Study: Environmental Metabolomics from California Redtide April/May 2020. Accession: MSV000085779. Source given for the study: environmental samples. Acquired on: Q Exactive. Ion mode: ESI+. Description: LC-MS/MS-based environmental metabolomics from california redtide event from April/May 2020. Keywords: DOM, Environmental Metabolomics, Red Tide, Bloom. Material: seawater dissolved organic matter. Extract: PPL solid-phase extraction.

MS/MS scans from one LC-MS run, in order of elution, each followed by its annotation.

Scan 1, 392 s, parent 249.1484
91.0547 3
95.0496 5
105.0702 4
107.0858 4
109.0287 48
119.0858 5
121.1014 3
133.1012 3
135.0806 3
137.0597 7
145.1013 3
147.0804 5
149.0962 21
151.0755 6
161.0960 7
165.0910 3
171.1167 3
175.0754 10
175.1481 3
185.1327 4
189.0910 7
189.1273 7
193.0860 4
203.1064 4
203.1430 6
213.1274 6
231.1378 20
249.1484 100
Main product ions: 231.1378 C15H19O2+, 175.0754 C11H11O2+, 149.0962 C10H13O+, 109.0287 C6H5O2+. The ion is C15H21O3+.

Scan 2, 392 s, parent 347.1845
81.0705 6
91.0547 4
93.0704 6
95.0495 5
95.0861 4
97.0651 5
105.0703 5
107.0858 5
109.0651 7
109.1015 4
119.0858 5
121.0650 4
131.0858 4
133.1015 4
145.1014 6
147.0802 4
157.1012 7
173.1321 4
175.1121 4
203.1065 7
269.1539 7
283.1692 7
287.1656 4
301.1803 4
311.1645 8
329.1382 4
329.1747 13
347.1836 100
Fragments: 329.1747 C20H25O4+, 311.1645 C20H23O3+, 283.1692 C19H23O2+, 157.1012 C12H13+. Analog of Testololactone (CC12CCC3C(CC=C4CC(=O)CCC43C)C1CCC(=O)O2); mass difference +43.9898, +CO2. 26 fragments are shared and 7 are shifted. Ion C20H27O5+, neutral C20H26O5. The link is tentative.

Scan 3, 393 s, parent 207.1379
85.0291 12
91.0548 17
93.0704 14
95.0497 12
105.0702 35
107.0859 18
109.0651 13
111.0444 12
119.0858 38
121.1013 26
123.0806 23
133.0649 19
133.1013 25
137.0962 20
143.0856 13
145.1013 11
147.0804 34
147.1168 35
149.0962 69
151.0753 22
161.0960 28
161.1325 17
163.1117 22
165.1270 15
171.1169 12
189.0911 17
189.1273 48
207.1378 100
Peaks explained: 189.1273 C13H17O+, 149.0962 C10H13O+, 147.1168 C11H15+, 119.0858 C9H11+. The ion is C13H19O2+.

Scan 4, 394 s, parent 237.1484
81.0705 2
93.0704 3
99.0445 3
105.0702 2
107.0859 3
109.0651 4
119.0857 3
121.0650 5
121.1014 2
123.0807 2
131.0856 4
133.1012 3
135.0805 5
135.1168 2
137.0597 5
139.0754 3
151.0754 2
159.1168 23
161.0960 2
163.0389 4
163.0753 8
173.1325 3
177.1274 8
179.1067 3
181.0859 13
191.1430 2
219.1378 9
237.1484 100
Fragment formulas: 181.0859 C10H13O3+, 159.1168 C12H15+. Likely formula C14H20O3 ([M+H]+, ion C14H21O3+).

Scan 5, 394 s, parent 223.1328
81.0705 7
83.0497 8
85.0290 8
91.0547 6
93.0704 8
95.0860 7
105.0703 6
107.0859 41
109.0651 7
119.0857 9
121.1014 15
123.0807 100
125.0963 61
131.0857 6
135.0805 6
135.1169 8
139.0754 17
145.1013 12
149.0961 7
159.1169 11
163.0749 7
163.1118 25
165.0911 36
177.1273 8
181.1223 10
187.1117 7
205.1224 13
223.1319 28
Assigned ions: 125.0963 C8H13O+, 123.0807 C8H11O+, 107.0859 C8H11+. The ion is C13H19O3+.

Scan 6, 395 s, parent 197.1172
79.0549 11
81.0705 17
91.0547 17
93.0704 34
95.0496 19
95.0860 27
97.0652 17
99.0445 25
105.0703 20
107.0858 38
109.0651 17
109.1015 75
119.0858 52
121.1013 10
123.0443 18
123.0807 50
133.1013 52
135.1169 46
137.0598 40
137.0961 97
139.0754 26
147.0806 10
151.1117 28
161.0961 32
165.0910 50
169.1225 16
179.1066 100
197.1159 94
Unknown.

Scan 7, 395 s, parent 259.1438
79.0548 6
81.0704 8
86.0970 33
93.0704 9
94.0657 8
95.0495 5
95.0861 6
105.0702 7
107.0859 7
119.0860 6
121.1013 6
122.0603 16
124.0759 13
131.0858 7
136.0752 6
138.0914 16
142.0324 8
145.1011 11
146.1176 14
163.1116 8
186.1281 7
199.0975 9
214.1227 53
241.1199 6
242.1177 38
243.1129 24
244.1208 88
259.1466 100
Unknown.

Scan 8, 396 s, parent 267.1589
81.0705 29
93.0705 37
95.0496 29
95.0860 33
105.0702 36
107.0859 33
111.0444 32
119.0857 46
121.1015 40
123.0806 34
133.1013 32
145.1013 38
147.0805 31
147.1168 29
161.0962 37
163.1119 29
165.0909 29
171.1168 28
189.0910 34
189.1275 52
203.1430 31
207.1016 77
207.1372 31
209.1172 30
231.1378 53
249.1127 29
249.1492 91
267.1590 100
Main product ions: 249.1492 C15H21O3+, 231.1378 C15H19O2+, 207.1016 C12H15O3+. The ion is C15H23O4+.

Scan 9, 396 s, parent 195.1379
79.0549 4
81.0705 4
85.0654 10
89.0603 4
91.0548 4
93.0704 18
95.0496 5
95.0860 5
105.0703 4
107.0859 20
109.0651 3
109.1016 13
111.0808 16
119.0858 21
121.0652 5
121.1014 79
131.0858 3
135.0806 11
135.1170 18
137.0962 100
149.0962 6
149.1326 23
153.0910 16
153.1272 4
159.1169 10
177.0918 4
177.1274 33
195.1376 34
Fragments: 177.1274 C12H17O+, 149.1326 C11H17+, 137.0962 C9H13O+, 119.0858 C9H11+. The ion is C12H19O2+.

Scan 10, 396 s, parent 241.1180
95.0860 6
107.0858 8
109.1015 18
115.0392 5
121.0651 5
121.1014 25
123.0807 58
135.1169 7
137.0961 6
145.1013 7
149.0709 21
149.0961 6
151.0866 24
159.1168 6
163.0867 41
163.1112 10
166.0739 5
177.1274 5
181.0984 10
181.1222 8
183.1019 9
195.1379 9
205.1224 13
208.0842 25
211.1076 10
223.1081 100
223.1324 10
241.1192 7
Likely formula C11H16N2O4 ([M+H]+, ion C11H17N2O4+).

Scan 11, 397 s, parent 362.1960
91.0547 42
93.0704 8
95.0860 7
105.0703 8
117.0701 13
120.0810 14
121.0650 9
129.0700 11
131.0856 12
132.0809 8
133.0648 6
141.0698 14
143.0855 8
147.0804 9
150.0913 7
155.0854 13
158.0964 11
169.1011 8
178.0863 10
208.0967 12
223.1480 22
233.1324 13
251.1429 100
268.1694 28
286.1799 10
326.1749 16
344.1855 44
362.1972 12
The ion is C20H28NO5+.

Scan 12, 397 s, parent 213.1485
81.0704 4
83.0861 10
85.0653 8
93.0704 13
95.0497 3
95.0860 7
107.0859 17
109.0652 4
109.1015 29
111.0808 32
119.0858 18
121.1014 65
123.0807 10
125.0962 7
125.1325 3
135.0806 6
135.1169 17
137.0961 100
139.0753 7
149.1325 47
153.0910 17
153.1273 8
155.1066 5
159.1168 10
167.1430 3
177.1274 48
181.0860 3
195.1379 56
Fragment formulas: 195.1379 C12H19O2+, 177.1274 C12H17O+, 149.1325 C11H17+, 137.0961 C9H13O+, 111.0808 C7H11O+, 109.1015 C8H13+. Likely formula C12H20O3 ([M+H]+, ion C12H21O3+).

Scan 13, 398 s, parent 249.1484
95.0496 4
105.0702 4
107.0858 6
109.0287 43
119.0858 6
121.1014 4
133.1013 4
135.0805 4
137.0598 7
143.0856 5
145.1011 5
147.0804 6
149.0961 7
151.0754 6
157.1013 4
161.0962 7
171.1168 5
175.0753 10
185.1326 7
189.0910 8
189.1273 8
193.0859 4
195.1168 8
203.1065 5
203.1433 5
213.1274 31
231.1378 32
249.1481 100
The ion is C15H21O3+.

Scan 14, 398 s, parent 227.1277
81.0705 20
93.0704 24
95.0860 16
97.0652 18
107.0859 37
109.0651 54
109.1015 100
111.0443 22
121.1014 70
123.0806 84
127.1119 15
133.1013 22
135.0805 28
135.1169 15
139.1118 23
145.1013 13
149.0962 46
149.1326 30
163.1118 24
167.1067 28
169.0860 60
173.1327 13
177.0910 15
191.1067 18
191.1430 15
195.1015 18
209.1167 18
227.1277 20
Fragments: 169.0860 C9H13O3+, 123.0806 C8H11O+, 109.1015 C8H13+, 109.0651 C7H9O+. The ion is C12H19O4+.

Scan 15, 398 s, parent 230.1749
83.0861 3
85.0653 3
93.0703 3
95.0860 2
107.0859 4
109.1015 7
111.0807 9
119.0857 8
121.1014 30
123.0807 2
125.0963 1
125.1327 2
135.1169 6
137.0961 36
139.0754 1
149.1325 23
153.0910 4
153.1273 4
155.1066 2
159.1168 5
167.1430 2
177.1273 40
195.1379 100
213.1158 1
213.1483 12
Main product ions: 213.1483 C12H21O3+, 195.1379 C12H19O2+, 177.1273 C12H17O+, 137.0961 C9H13O+. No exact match. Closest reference: gamma-Decalactone, CCCCCCC1CCC(=O)O1 ([M+NH4]+ 188.1645), shifted by +42.0106 (+C2H2O). 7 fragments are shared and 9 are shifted. So [M+NH4]+ of C12H20O3. The link is tentative.

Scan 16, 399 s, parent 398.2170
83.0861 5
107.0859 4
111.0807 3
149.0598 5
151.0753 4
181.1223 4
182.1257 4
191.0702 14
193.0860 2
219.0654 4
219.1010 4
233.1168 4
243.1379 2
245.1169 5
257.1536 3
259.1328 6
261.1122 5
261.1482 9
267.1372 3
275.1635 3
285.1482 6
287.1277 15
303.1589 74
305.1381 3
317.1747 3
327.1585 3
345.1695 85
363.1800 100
Main product ions: 363.1800 C20H27O6+, 345.1695 C20H25O5+, 303.1589 C18H23O4+, 287.1277 C17H19O4+. Likely formula C20H28O7 ([M+NH4]+, ion C20H32NO7+).

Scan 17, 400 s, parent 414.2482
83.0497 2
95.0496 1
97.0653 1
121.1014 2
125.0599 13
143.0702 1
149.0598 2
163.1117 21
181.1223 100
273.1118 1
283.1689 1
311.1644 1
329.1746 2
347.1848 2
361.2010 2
Assigned ions: 181.1223 C11H17O2+, 163.1117 C11H15O+, 125.0599 C7H9O2+. Best ion formula, uncertain: C21H36NO7+.

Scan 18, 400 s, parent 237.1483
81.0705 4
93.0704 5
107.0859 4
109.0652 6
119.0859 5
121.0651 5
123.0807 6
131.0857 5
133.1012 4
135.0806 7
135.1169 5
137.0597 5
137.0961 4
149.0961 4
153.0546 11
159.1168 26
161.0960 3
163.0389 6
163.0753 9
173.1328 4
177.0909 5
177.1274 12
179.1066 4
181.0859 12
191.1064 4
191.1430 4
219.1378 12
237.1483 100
Fragment formulas: 219.1378 C14H19O2+, 181.0859 C10H13O3+, 177.1274 C12H17O+, 159.1168 C12H15+. Formula C14H20O3 ([M+H]+), rings plus double bonds: 5. No structure assigned.

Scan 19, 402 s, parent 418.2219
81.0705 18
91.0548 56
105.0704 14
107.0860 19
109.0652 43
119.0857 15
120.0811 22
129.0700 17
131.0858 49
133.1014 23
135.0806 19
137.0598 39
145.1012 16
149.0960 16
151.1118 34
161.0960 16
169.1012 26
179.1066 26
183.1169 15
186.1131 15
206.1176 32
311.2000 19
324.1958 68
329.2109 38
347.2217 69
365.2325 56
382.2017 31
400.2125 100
Main product ions: 400.2125 C23H30NO5+, 347.2217 C21H31O4+, 324.1958 C21H26NO2+, 131.0858 C10H11+, 109.0652 C7H9O+, 91.0548 C7H7+. The ion is C23H32NO6+.

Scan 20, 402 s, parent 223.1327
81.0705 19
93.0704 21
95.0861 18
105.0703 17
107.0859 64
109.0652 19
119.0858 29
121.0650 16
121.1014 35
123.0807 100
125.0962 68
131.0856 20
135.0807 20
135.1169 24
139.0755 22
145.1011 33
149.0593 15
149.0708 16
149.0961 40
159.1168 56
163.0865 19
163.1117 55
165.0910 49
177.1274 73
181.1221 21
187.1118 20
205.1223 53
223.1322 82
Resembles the [M+H-H2O]+ spectrum of 9-Epiblumenol B (CC1=CC(=O)CC(C)(C)C1(O)CCC(C)O, m/z 209.1536); the precursor differs by +O -H2. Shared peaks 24, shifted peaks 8. Ion formula C13H19O3+. The scaffold is a hypothesis.
